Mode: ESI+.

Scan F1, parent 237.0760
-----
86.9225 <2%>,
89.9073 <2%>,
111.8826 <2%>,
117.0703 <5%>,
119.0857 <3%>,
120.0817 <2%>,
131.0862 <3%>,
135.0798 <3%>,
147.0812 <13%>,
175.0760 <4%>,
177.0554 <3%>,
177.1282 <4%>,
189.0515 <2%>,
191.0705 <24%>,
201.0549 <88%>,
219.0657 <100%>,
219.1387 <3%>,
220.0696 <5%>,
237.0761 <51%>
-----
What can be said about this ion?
Likely formula C12H12O5 ([M+H]+, ion C12H13O5+). Estimated probability 0.88. Retention time: 2.9 min.
Peak formulas, by exact mass: 117.0703: C9H9+ loss of C3H4O5; 147.0812: C10H11O+ loss of C2H2O4; 191.0705: C11H11O3+ loss of CH2O2; 201.0549: C12H9O3+ loss of 2 H2O; 219.0657: C12H11O4+ loss of H2O; 237.0761: C12H13O5+ precursor

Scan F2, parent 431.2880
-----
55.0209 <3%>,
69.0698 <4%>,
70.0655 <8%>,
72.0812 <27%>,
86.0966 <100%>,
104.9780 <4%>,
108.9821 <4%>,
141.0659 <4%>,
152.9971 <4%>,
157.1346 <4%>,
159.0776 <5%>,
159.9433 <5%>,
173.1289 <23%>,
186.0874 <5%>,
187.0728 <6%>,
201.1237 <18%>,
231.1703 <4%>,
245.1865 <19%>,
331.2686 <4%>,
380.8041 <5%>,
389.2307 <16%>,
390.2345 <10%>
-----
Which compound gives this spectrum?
Likely formula C20H38N4O6 ([M+H]+, ion C20H39N4O6+). Estimated probability 0.94. Retention time: 2.8 min.
Peak formulas, by exact mass: 70.0655: C4H8N+; 72.0812: C4H10N+; 86.0966: C5H12N+; 141.0659: C6H9N2O2+; 157.1346: C8H17N2O+; 159.0776: C6H11N2O3+; 173.1289: C8H17N2O2+; 186.0874: C7H12N3O3+; 201.1237: C9H17N2O3+; 231.1703: C11H23N2O3+; 245.1865: C12H25N2O3+ loss of C8H14N2O3

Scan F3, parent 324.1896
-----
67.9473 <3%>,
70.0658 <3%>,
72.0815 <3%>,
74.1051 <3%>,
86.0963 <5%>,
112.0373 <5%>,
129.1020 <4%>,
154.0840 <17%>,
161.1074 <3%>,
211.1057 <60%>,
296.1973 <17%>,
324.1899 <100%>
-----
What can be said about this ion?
Likely formula C14H27N3O4 ([M+Na]+, ion C14H27N3NaO4+). Estimated probability 0.93. Retention time: 2.1 min.
Peak formulas, by exact mass: 70.0658: C4H8N+; 72.0815: C4H10N+; 86.0963: C5H12N+; 112.0373: C3H7NNaO2+; 129.1020: C6H13N2O+ loss of C8H14NNaO3; 154.0840: C6H13NNaO2+ loss of C8H14N2O2; 161.1074: C10H13N2+ loss of C4H14NNaO4; 211.1057: C8H16N2NaO3+ loss of C6H11NO; 324.1899: C14H27N3NaO4+ precursor

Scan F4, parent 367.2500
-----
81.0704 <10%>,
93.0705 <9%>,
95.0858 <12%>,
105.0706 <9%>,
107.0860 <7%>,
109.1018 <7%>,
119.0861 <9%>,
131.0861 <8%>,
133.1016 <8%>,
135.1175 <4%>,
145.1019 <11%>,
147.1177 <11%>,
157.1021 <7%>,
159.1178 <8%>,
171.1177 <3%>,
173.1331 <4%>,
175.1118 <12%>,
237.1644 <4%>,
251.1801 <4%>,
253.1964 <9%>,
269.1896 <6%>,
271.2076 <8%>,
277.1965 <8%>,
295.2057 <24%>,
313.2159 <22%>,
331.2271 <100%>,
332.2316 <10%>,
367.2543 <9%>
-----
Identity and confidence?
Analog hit: Ciprostene | CCCCCC(O)C=CC1C(O)CC2(C)CC(=CCCCC(=O)O)CC12 | [M+H]+ | delta +1.9793 | +O -CH2. 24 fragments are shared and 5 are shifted. That gives C21H34O5 ([M+H]+). Treat the relationship as a lead only. Retention time: 4.1 min.
Peak formulas, by exact mass: 81.0704: C6H9+; 93.0705: C7H9+; 95.0858: C7H11+; 105.0706: C8H9+; 107.0860: C8H11+; 109.1018: C8H13+; 119.0861: C9H11+; 131.0861: C10H11+; 133.1016: C10H13+; 135.1175: C10H15+; 145.1019: C11H13+; 147.1177: C11H15+; 157.1021: C12H13+; 159.1178: C12H15+; 171.1177: C13H15+ loss of C8H20O5; 173.1331: C13H17+ loss of C8H18O5; 175.1118: C12H15O+ loss of C9H20O4; 295.2057: C21H27O+ loss of H8O4; 313.2159: C21H29O2+ loss of 3 H2O; 331.2271: C21H31O3+ loss of 2 H2O

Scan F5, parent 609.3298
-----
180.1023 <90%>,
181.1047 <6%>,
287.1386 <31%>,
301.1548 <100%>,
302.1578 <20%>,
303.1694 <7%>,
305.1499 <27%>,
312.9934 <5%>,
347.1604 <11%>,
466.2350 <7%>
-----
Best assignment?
Likely formula C33H44N4O7 ([M+H]+, ion C33H45N4O7+). Class: Tetrapyrroles and derivatives. Estimated probability 0.98. Retention time: 4.6 min.
Ranked candidates for C33H44N4O7 [M+H]+: C=CC1=C(C)C(Cc2[nH]c(Cc3[nH]c(CC4NC(=O)C(C)C4CCO)c(C)c3CCC(=O)O)c(CCC(=O)O)c2C)NC1=O, p=0.12; not listed, p=0.88
Peak formulas, by exact mass: 180.1023: C10H14NO2+; 287.1386: C16H19N2O3+; 301.1548: C17H21N2O3+; 303.1694: C17H23N2O3+; 305.1499: C16H21N2O4+; 347.1604: C18H23N2O5+; 466.2350: C26H32N3O5+ loss of C7H13NO2

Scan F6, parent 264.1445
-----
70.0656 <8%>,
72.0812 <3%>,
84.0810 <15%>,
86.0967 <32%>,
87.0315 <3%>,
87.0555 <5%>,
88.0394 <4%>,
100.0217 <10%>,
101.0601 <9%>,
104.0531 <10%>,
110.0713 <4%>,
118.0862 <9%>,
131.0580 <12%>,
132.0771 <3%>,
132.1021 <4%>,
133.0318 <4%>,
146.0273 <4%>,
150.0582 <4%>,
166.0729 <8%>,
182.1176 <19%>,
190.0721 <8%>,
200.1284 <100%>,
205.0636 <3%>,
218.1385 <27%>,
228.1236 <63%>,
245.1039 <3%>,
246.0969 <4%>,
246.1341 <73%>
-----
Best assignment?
Likely formula C11H21NO6 ([M+H]+, ion C11H22NO6+). Class: Carboxylic acids and derivatives. Estimated probability 0.96. Retention time: 0.4 min.
Ranked candidates for C11H21NO6 [M+H]+: CC(C)CC(NCC(=O)C(O)C(O)CO)C(=O)O, p=0.42; CC(C)CC(NCC1(O)OCC(O)C1O)C(=O)O (in silico), p=0.06; CCC(C)C(NCC(=O)C(O)C(O)CO)C(=O)O, p=0.04; not listed, p=0.48
Peak formulas, by exact mass: 70.0656: C4H8N+ loss of C7H14O6; 84.0810: C5H10N+ loss of C6H12O6; 86.0967: C5H12N+ loss of C6H10O6; 101.0601: C5H9O2+ loss of C6H13NO4; 118.0862: C5H12NO2+ loss of C6H10O4; 182.1176: C10H16NO2+ loss of CH6O4; 190.0721: C7H12NO5+ loss of C4H10O; 200.1284: C10H18NO3+ loss of CH2O2 + H2O; 218.1385: C10H20NO4+ loss of CH2O2; 228.1236: C11H18NO4+ loss of 2 H2O; 246.1341: C11H20NO5+ loss of H2O

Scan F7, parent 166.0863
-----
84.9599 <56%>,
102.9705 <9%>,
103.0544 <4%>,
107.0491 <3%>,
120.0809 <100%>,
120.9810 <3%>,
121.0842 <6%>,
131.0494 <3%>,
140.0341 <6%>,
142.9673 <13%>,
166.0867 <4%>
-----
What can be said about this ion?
Likely formula C9H11NO2 ([M+H]+, ion C9H12NO2+). Estimated probability 0.97. Retention time: 1.0 min.
Ranked candidates for C9H11NO2 [M+H]+: Phenylalanine, NC(Cc1ccccc1)C(=O)O, p=0.46; not listed, p=0.54
Peak formulas, by exact mass: 120.0809: C8H10N+ loss of CH2O2; 166.0867: C9H12NO2+ precursor

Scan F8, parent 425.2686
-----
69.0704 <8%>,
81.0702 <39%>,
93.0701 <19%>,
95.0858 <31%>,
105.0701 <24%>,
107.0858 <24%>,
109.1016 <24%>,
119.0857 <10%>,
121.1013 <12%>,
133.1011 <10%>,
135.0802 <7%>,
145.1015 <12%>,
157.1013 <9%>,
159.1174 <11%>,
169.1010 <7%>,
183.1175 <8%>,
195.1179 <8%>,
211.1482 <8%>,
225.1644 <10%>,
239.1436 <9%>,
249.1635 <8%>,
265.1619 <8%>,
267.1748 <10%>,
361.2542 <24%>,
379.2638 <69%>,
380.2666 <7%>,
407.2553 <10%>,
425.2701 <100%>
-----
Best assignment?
The ion is C27H37O4+. Estimated probability 0.99. Retention time: 3.7 min.
Peak formulas, by exact mass: 69.0704: C5H9+; 81.0702: C6H9+; 93.0701: C7H9+; 95.0858: C7H11+; 105.0701: C8H9+; 107.0858: C8H11+; 109.1016: C8H13+; 119.0857: C9H11+; 121.1013: C9H13+; 133.1011: C10H13+; 135.0802: C9H11O+; 145.1015: C11H13+; 157.1013: C12H13+; 159.1174: C12H15+; 169.1010: C13H13+; 183.1175: C14H15+; 195.1179: C15H15+; 211.1482: C16H19+; 225.1644: C17H21+; 239.1436: C17H19O+ loss of C10H18O3; 249.1635: C19H21+ loss of C8H16O4; 267.1748: C19H23O+ loss of C8H14O3; 361.2542: C26H33O+ loss of CH2O2 + H2O; 379.2638: C26H35O2+ loss of CH2O2; 425.2701: C27H37O4+ precursor

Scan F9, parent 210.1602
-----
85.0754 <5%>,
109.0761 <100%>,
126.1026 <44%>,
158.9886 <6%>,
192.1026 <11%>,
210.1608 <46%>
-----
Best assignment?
Likely formula C11H19N3O ([M+H]+, ion C11H20N3O+). Class: Fatty Acyls. Estimated probability 0.99. Retention time: 0.8 min.
Peak formulas, by exact mass: 85.0754: C4H9N2+ loss of C7H11NO; 109.0761: C6H9N2+ loss of C5H11NO; 126.1026: C6H12N3+ loss of C5H8O; 210.1608: C11H20N3O+ precursor

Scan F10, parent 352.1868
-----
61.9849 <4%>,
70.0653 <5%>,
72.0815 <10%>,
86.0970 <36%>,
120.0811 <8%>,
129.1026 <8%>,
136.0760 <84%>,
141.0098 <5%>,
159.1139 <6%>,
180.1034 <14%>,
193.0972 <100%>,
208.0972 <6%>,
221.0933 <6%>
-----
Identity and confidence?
Likely formula C17H25N3O5 ([M+H]+, ion C17H26N3O5+). Estimated probability 0.96. Retention time: 2.5 min.
Ranked candidates for C17H25N3O5 [M+H]+: Gly-Tyr-Ile, CCC(C)C(NC(=O)C(Cc1ccc(O)cc1)NC(=O)CN)C(=O)O, p=0.11; Gly-Tyr-Leu, CC(C)CC(NC(=O)C(Cc1ccc(O)cc1)NC(=O)CN)C(=O)O, p=0.10; not listed, p=0.79
Peak formulas, by exact mass: 70.0653: C4H8N+; 72.0815: C4H10N+; 86.0970: C5H12N+; 120.0811: C8H10N+; 129.1026: C6H13N2O+; 136.0760: C8H10NO+; 159.1139: C7H15N2O2+ loss of C10H11NO3; 193.0972: C10H13N2O2+ loss of C7H13NO3; 208.0972: C11H14NO3+ loss of C6H12N2O2; 221.0933: C11H13N2O3+ loss of C6H13NO2

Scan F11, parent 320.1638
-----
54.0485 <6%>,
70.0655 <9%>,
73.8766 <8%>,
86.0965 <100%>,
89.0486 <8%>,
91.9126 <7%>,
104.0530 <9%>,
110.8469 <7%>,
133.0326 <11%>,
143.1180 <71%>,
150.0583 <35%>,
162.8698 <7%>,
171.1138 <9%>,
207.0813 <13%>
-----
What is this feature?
Likely formula C13H25N3O4S ([M+H]+, ion C13H26N3O4S+). Class: Carboxylic acids and derivatives. Estimated probability 0.97. Retention time: 2.1 min.
Ranked candidates for C13H25N3O4S [M+H]+: Ile-Gly-Met, CCC(C)C(N)C(=O)NCC(=O)NC(CCSC)C(=O)O, p=0.49; not listed, p=0.51
Peak formulas, by exact mass: 70.0655: C4H8N+; 86.0965: C5H12N+; 104.0530: C4H10NS+; 133.0326: C5H9O2S+ loss of C8H17N3O2; 143.1180: C7H15N2O+ loss of C6H11NO3S; 150.0583: C5H12NO2S+ loss of C8H14N2O2; 171.1138: C8H15N2O2+ loss of C5H11NO2S

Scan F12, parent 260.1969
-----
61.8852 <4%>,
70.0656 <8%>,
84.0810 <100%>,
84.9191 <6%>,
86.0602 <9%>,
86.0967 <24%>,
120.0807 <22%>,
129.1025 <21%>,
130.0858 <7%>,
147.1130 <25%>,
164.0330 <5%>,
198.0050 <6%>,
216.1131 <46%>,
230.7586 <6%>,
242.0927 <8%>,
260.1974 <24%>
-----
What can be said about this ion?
Likely formula C12H25N3O3 ([M+H]+, ion C12H26N3O3+). Class: Carboxylic acids and derivatives. Estimated probability 0.93. Retention time: 2.3 min.
Peak formulas, by exact mass: 70.0656: C4H8N+ loss of C8H18N2O3; 84.0810: C5H10N+ loss of C7H16N2O3; 86.0602: C4H8NO+ loss of C8H18N2O2; 86.0967: C5H12N+ loss of C7H14N2O3; 120.0807: C8H10N+ loss of C4H16N2O3; 129.1025: C6H13N2O+ loss of C6H13NO2; 130.0858: C6H12NO2+ loss of C6H14N2O; 147.1130: C6H15N2O2+ loss of C6H11NO; 260.1974: C12H26N3O3+ precursor

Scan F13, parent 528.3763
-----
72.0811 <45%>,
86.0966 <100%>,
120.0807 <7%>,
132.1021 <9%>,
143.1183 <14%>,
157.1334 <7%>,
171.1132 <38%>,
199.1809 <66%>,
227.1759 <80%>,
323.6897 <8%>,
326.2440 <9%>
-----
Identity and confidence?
Likely formula C26H49N5O6 ([M+H]+, ion C26H50N5O6+). Estimated probability 0.99. Retention time: 3.5 min.
Peak formulas, by exact mass: 72.0811: C4H10N+; 86.0966: C5H12N+; 120.0807: C8H10N+; 132.1021: C6H14NO2+; 143.1183: C7H15N2O+; 157.1334: C8H17N2O+; 171.1132: C8H15N2O2+; 199.1809: C11H23N2O+; 227.1759: C12H23N2O2+; 326.2440: C17H32N3O3+

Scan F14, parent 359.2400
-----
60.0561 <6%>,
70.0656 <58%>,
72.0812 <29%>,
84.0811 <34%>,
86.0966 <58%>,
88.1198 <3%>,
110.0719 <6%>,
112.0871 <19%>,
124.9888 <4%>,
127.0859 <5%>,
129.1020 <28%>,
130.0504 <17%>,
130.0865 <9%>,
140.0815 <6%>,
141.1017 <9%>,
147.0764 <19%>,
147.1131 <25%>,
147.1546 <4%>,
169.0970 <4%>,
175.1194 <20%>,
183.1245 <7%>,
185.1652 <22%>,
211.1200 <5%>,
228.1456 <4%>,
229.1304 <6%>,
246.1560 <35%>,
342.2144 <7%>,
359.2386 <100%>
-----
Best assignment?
Likely formula C15H30N6O4 ([M+H]+, ion C15H31N6O4+). Class: Polypeptides. Estimated probability 0.99. Retention time: 0.4 min.
Peak formulas, by exact mass: 70.0656: C4H8N+; 72.0812: C4H10N+; 84.0811: C5H10N+; 86.0966: C5H12N+; 110.0719: C5H8N3+; 112.0871: C5H10N3+; 127.0859: C6H11N2O+; 129.1020: C6H13N2O+; 130.0504: C5H8NO3+; 130.0865: C6H12NO2+; 140.0815: C6H10N3O+; 141.1017: C7H13N2O+; 147.0764: C5H11N2O3+; 147.1131: C6H15N2O2+; 169.0970: C8H13N2O2+ loss of C7H18N4O2; 175.1194: C6H15N4O2+ loss of C9H16N2O2; 183.1245: C8H15N4O+ loss of C7H16N2O3; 185.1652: C10H21N2O+ loss of C5H10N4O3; 211.1200: C9H15N4O2+ loss of C6H16N2O2; 228.1456: C9H18N5O2+ loss of C6H13NO2; 229.1304: C9H17N4O3+ loss of C6H14N2O; 246.1560: C9H20N5O3+ loss of C6H11NO; 342.2144: C15H28N5O4+ loss of NH3; 359.2386: C15H31N6O4+ precursor

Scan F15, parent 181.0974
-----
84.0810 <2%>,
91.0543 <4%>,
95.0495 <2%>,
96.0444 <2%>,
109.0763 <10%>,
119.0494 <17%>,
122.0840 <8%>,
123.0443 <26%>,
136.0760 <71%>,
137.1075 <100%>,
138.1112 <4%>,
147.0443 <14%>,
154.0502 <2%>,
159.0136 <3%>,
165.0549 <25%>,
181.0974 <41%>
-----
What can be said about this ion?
The ion is C9H13N2O2+. Estimated probability 0.99. Retention time: 0.3 min.
Peak formulas, by exact mass: 91.0543: C7H7+ loss of C2H6N2O2; 109.0763: C6H9N2+ loss of C3H4O2; 119.0494: C8H7O+ loss of CH6N2O; 123.0443: C7H7O2+ loss of C2H6N2; 136.0760: C8H10NO+ loss of CH3NO; 137.1075: C8H13N2+ loss of CO2; 181.0974: C9H13N2O2+ precursor

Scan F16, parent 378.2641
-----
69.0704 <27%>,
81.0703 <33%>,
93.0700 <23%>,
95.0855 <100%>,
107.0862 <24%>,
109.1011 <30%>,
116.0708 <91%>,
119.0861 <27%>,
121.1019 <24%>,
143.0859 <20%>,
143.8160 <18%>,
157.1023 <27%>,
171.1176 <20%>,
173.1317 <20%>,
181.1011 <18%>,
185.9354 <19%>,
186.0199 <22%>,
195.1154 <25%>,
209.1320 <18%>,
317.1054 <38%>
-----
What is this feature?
The ion is C22H36NO4+. Estimated probability 0.95. Retention time: 4.4 min.
Peak formulas, by exact mass: 69.0704: C5H9+; 81.0703: C6H9+; 93.0700: C7H9+; 95.0855: C7H11+; 107.0862: C8H11+; 109.1011: C8H13+; 119.0861: C9H11+; 121.1019: C9H13+; 143.0859: C11H11+; 157.1023: C12H13+; 171.1176: C13H15+; 181.1011: C14H13+ loss of C8H23NO4

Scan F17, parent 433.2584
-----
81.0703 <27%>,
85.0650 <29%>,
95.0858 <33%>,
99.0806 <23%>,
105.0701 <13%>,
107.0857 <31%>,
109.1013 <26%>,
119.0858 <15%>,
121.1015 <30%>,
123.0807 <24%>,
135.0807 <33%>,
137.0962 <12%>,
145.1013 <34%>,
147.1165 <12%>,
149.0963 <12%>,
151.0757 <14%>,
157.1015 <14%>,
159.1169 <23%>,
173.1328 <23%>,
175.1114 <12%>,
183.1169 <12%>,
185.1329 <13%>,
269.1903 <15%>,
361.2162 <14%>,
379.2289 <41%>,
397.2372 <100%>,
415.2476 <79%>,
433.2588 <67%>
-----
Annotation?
The ion is C25H37O6+. Estimated probability 0.97. Retention time: 3.9 min.
Peak formulas, by exact mass: 81.0703: C6H9+; 85.0650: C5H9O+; 95.0858: C7H11+; 99.0806: C6H11O+; 105.0701: C8H9+; 107.0857: C8H11+; 109.1013: C8H13+; 119.0858: C9H11+; 121.1015: C9H13+; 123.0807: C8H11O+; 135.0807: C9H11O+; 137.0962: C9H13O+; 145.1013: C11H13+; 147.1165: C11H15+; 149.0963: C10H13O+; 151.0757: C9H11O2+; 157.1015: C12H13+; 159.1169: C12H15+; 173.1328: C13H17+; 175.1114: C12H15O+; 183.1169: C14H15+; 185.1329: C14H17+; 269.1903: C19H25O+ loss of C6H12O5; 361.2162: C25H29O2+ loss of H8O4; 379.2289: C25H31O3+ loss of 3 H2O; 397.2372: C25H33O4+ loss of 2 H2O; 415.2476: C25H35O5+ loss of H2O; 433.2588: C25H37O6+ precursor

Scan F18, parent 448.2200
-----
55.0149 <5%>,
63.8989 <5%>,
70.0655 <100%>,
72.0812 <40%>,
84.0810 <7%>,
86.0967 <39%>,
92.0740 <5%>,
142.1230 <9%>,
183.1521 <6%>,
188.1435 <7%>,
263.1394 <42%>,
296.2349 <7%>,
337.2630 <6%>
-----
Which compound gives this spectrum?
Likely formula C21H29N5O6 ([M+H]+, ion C21H30N5O6+). Class: Polypeptides. Estimated probability 0.96. Retention time: 2.4 min.
Ranked candidates for C21H29N5O6 [M+H]+: CC(NC(=O)C(N)CC(N)=O)C(=O)N1CCCC1C(=O)NC(Cc1ccccc1)C(=O)O (in silico), p=0.13; NCC(=O)NC(CCC(N)=O)C(=O)N1CCCC1C(=O)NC(Cc1ccccc1)C(=O)O, p=0.10; not listed, p=0.77
Peak formulas, by exact mass: 70.0655: C4H8N+; 72.0812: C4H10N+; 84.0810: C5H10N+; 86.0967: C5H12N+; 142.1230: C8H16NO+; 188.1435: C13H18N+; 263.1394: C14H19N2O3+ loss of C7H11N3O3

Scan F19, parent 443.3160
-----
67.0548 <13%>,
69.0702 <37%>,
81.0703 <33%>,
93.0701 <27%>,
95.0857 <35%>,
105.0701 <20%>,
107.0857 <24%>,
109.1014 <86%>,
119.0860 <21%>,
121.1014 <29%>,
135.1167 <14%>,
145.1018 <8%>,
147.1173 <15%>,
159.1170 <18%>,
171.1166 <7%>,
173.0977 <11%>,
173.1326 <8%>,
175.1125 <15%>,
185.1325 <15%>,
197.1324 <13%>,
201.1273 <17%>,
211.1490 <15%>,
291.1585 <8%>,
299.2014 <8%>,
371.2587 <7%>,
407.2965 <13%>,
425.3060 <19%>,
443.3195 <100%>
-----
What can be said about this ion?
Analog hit: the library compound | CC(C(O)C=CC(C)(C)O)C1CCC2(C)C3C(=O)C=C4C(CCC(O)C4(C)C)C3(C)CCC12C | [M+H]+ | delta -30.0470 | -C2H6. 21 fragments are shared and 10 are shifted. That gives C28H42O4 ([M+H]+). The link is tentative. Retention time: 4.3 min.
Peak formulas, by exact mass: 67.0548: C5H7+; 69.0702: C5H9+; 81.0703: C6H9+; 93.0701: C7H9+; 95.0857: C7H11+; 105.0701: C8H9+; 107.0857: C8H11+; 109.1014: C8H13+; 119.0860: C9H11+; 121.1014: C9H13+; 135.1167: C10H15+; 145.1018: C11H13+; 147.1173: C11H15+; 159.1170: C12H15+; 171.1166: C13H15+; 173.1326: C13H17+; 175.1125: C12H15O+; 185.1325: C14H17+; 201.1273: C14H17O+; 443.3195: C28H43O4+ precursor

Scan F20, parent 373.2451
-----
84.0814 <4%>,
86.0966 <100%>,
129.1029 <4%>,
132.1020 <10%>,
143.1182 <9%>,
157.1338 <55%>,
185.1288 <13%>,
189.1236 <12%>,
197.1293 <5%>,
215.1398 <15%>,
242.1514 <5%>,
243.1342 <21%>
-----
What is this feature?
Likely formula C17H32N4O5 ([M+H]+, ion C17H33N4O5+). Class: Polypeptides. Estimated probability 0.98. Retention time: 2.8 min.
Peak formulas, by exact mass: 84.0814: C5H10N+; 86.0966: C5H12N+; 129.1029: C6H13N2O+; 132.1020: C6H14NO2+; 143.1182: C7H15N2O+; 157.1338: C8H17N2O+; 185.1288: C9H17N2O2+ loss of C8H16N2O3; 189.1236: C8H17N2O3+ loss of C9H16N2O2; 197.1293: C10H17N2O2+ loss of C7H16N2O3; 215.1398: C10H19N2O3+ loss of C7H14N2O2; 243.1342: C11H19N2O4+ loss of C6H14N2O

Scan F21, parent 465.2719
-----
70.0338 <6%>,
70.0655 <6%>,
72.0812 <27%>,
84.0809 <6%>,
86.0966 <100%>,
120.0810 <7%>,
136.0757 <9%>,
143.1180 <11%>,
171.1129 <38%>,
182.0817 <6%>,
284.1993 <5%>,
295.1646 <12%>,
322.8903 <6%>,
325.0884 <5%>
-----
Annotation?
Likely formula C23H36N4O6 ([M+H]+, ion C23H37N4O6+). Class: Polypeptides. Estimated probability 0.97. Retention time: 2.8 min.
Peak formulas, by exact mass: 70.0655: C4H8N+; 72.0812: C4H10N+; 84.0809: C5H10N+; 86.0966: C5H12N+; 120.0810: C8H10N+; 136.0757: C8H10NO+; 143.1180: C7H15N2O+; 171.1129: C8H15N2O2+; 182.0817: C9H12NO3+; 295.1646: C15H23N2O4+ loss of C8H14N2O2

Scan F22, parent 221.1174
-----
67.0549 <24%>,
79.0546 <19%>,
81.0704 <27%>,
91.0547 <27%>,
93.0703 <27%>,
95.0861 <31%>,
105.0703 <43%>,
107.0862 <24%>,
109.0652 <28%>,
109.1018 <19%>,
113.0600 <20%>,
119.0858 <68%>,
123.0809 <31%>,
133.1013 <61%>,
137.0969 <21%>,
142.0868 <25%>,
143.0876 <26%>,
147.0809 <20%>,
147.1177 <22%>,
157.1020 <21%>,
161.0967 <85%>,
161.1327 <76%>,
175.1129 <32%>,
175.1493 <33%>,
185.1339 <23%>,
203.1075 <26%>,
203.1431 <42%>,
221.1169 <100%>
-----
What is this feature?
The ion is C13H17O3+. Estimated probability 1.00. Retention time: 3.4 min.
Peak formulas, by exact mass: 67.0549: C5H7+ loss of C8H10O3; 79.0546: C6H7+ loss of C7H10O3; 81.0704: C6H9+ loss of C7H8O3; 91.0547: C7H7+ loss of C6H10O3; 93.0703: C7H9+ loss of C6H8O3; 95.0861: C7H11+ loss of C6H6O3; 105.0703: C8H9+ loss of C5H8O3; 107.0862: C8H11+ loss of C5H6O3; 109.0652: C7H9O+ loss of C6H8O2; 109.1018: C8H13+ loss of C5H4O3; 113.0600: C6H9O2+ loss of C7H8O; 119.0858: C9H11+ loss of C4H6O3; 123.0809: C8H11O+ loss of C5H6O2; 133.1013: C10H13+ loss of C3H4O3; 137.0969: C9H13O+ loss of C4H4O2; 147.0809: C10H11O+ loss of C3H6O2; 147.1177: C11H15+ loss of C2H2O3; 157.1020: C12H13+ loss of CH2O2 + H2O; 161.0967: C11H13O+ loss of C2H4O2; 175.1129: C12H15O+ loss of CH2O2; 203.1075: C13H15O2+ loss of H2O; 221.1169: C13H17O3+ precursor

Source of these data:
Organism: Rattus norvegicus
Instrument: Q Exactive
Preparation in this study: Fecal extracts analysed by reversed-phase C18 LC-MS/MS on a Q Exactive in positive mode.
Material: feces
Setting: chronic disruption of rhythms
Treatment: control diet
Dataset: ONR Primary - Rat - fecal
